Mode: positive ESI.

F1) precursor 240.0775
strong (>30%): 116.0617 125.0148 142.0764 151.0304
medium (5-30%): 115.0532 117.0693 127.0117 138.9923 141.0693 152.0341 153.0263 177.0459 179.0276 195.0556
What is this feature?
Composition C12H15ClNO2+; not identified further. RT 0.6 min.
Peak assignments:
115.0532 C9H7+
116.0617 C9H8+•
117.0693 C9H9+
125.0148 C7H6Cl+
141.0693 C11H9+
142.0764 C11H10+•
151.0304 C9H8Cl+
177.0459 C11H10Cl+
195.0556 C11H12ClO+

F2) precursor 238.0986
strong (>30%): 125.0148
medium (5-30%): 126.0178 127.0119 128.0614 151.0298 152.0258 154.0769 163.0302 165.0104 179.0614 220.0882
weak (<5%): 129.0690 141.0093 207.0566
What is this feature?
Composition C13H17ClNO+; not identified further. RT 2.8 min.
Peak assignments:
125.0148 C7H6Cl+
129.0690 C10H9+
141.0093 C7H6ClO+
151.0298 C9H8Cl+
152.0258 C8H7ClN+
163.0302 C10H8Cl+
165.0104 C9H6ClO+
179.0614 C11H12Cl+
207.0566 C12H12ClO+
220.0882 C13H15ClN+

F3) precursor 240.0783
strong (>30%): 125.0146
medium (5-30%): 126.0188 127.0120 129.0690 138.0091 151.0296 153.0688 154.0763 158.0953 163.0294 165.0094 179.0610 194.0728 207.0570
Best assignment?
Composition C12H15ClNO2+; not identified further. Likely class: Benzene and substituted derivatives. RT 3.7 min.
Peak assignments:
125.0146 C7H6Cl+
129.0690 C10H9+
138.0091 C7H5ClN+
151.0296 C9H8Cl+
153.0688 C12H9+
158.0953 C11H12N+
163.0294 C10H8Cl+
165.0094 C9H6ClO+
179.0610 C11H12Cl+
194.0728 C11H13ClN+

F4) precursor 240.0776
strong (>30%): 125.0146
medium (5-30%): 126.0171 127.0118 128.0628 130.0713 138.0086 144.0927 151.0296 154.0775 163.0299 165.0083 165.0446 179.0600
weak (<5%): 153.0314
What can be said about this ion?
Composition C12H15ClNO2+; not identified further. RT 3.8 min.
Peak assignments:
125.0146 C7H6Cl+
151.0296 C9H8Cl+
163.0299 C10H8Cl+

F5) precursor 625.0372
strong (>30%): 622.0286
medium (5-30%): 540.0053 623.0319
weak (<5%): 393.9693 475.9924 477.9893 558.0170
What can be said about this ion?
Unassigned. RT 4.1 min.

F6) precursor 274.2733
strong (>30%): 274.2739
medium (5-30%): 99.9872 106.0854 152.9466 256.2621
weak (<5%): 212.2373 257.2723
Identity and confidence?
Composition C16H36NO2+; not identified further. RT 5.3 min.
Peak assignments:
106.0854 C4H12NO2+
212.2373 C14H30N+
256.2621 C16H34NO+
274.2739 C16H36NO2+ (precursor)
Possible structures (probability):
Palmitic acid, CCCCCCCCCCCCCCCC(=O)O as [M+NH4]+: 0.07
Lauryldiethanolamine, CCCCCCCCCCCCN(CCO)CCO as [M+H]+: 0.04
other: 0.89

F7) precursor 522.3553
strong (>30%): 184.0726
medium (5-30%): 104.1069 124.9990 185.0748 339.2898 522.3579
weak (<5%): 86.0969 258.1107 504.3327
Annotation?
Lipid: LPC 18:1 (C26H52NO7P, [M+H]+). RT 6.7 min.
Peak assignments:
104.1069 C5H14NO+
124.9990 C2H6O4P+
184.0726 C5H15NO4P+
339.2898 C21H39O3+
522.3579 C26H53NO7P+ (precursor)

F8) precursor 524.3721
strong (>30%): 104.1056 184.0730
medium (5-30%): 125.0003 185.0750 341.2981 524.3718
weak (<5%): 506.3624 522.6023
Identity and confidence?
lysophosphatidylcholine; LPC 18:0; C26H54NO7P; [M+H]+. RT 7.1 min.
Peak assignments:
104.1056 C5H14NO+
125.0003 C2H6O4P+
184.0730 C5H15NO4P+
506.3624 C26H53NO6P+
524.3718 C26H55NO7P+ (precursor)

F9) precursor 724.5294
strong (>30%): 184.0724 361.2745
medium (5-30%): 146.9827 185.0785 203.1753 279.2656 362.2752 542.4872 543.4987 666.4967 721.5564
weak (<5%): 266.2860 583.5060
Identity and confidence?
Composition C41H75NO7P+; not identified further. Likely class: Glycerophospholipids. RT 8.6 min.
Peak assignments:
146.9827 C4H4O4P+
184.0724 C5H15NO4P+
279.2656 C19H35O+
361.2745 C23H37O3+
583.5060 C39H67O3+

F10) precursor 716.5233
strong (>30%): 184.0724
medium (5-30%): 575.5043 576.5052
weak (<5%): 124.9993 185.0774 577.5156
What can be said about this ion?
Composition C39H75NO8P+; not identified further. RT 8.9 min.
Peak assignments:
184.0724 C5H15NO4P+
575.5043 C37H67O4+

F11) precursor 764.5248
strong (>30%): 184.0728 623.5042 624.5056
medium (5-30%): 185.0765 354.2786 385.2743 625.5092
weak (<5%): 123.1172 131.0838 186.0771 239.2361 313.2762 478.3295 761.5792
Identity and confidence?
Composition C43H75NO8P+; not identified further. Likely class: Glycerophospholipids. RT 10.2 min.
Peak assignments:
184.0728 C5H15NO4P+
354.2786 C24H36NO+
385.2743 C25H37O3+
623.5042 C41H67O4+

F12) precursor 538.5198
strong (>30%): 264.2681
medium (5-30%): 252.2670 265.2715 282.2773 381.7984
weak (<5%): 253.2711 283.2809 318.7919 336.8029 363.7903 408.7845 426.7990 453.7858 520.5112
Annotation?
Head-group and chain ions give ceramide: Cer 18:1;O2/16:0, C34H67NO3, [M+H]+. Double-bond positions are not determined. RT 10.8 min.
Peak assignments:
252.2670 C17H34N+
264.2681 C18H34N+
282.2773 C18H36NO+

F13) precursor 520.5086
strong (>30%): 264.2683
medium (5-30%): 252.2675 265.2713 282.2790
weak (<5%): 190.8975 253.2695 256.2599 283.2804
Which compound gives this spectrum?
ceramide; Cer 18:1;O2/16:0; C34H67NO3; [M+H-H2O]+. RT 10.9 min.
Peak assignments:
252.2675 C17H34N+
264.2683 C18H34N+
282.2790 C18H36NO+

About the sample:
Organism: Mus musculus
Instrument: maXis
Study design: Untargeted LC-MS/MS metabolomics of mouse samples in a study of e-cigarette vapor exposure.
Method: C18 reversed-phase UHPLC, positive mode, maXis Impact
Extract: methanol
Study: SEED - - E-cig
